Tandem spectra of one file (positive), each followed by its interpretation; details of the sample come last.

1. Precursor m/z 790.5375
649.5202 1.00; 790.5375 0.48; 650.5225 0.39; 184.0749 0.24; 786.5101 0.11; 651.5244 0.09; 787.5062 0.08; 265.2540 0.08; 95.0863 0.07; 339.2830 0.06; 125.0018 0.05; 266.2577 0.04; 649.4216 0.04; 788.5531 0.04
The ion is C45H77NO8P+. Class: Glycerophospholipids. Confidence 0.97. RT = 12.9 min.
Peak formulas, by exact mass: 95.0863 C7H11+; 184.0749 C12H10NO+; 649.4216 C37H62O7P+ (C8H15NO lost); 649.5202 C43H69O4+ (C2H8NO4P lost); 790.5375 C45H77NO8P+ precursor

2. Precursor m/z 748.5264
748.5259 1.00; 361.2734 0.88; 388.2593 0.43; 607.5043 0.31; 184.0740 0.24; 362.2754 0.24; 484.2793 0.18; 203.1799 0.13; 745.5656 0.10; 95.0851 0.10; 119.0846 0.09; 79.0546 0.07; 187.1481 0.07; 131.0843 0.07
The ion is C43H75NO7P+. Class: Glycerophospholipids. Confidence 1.00. RT = 12.7 min.
Peak formulas, by exact mass: 79.0546 C6H7+; 95.0851 C7H11+; 119.0846 C9H11+; 184.0740 C5H15NO4P+; 187.1481 C14H19+; 203.1799 C15H23+; 361.2734 C23H37O3+; 388.2593 C20H39NO4P+; 748.5259 C43H75NO7P+ precursor

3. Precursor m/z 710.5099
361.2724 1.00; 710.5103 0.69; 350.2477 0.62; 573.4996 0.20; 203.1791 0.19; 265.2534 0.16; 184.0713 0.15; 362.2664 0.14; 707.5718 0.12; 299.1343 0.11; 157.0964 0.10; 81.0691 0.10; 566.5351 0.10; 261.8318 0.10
The ion is C40H73NO7P+. Class: Glycerophospholipids. Confidence 0.96. RT = 12.9 min.
Peak formulas, by exact mass: 81.0691 C6H9+; 203.1791 C15H23+; 265.2534 C18H33O+; 350.2477 C24H32NO+; 361.2724 C23H37O3+; 573.4996 C34H70O4P+ (C6H3NO3 lost); 710.5103 C40H73NO7P+ precursor

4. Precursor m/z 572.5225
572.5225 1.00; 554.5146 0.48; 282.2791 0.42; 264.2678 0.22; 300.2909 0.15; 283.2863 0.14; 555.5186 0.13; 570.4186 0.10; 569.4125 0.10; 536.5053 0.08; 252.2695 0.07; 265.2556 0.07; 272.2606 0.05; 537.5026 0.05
Ion C34H70NO5+, likely [M+H]+ of C34H69NO5; structure open. Confidence 0.97. RT = 12.8 min.
Peak formulas, by exact mass: 264.2678 C18H34N+; 282.2791 C18H36NO+; 536.5053 C34H66NO3+ (2 H2O lost); 554.5146 C34H68NO4+ (H2O lost); 572.5225 C34H70NO5+ precursor

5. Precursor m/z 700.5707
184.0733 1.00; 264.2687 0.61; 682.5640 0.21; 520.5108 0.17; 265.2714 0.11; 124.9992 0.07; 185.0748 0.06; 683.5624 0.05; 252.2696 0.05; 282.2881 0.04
hexosylceramide; HexCer 18:1;O2/16:0; C40H77NO8; [M+H]+. Double-bond positions are not determined. RT = 12.6 min.
Peak formulas, by exact mass: 264.2687 C18H34N+

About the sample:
Sample origin: Mus musculus
Instrument: maXis
Preparation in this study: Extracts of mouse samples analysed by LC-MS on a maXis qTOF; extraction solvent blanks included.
Dataset: Steatohepatitis progresses to cancer via immunosuppression of HCC
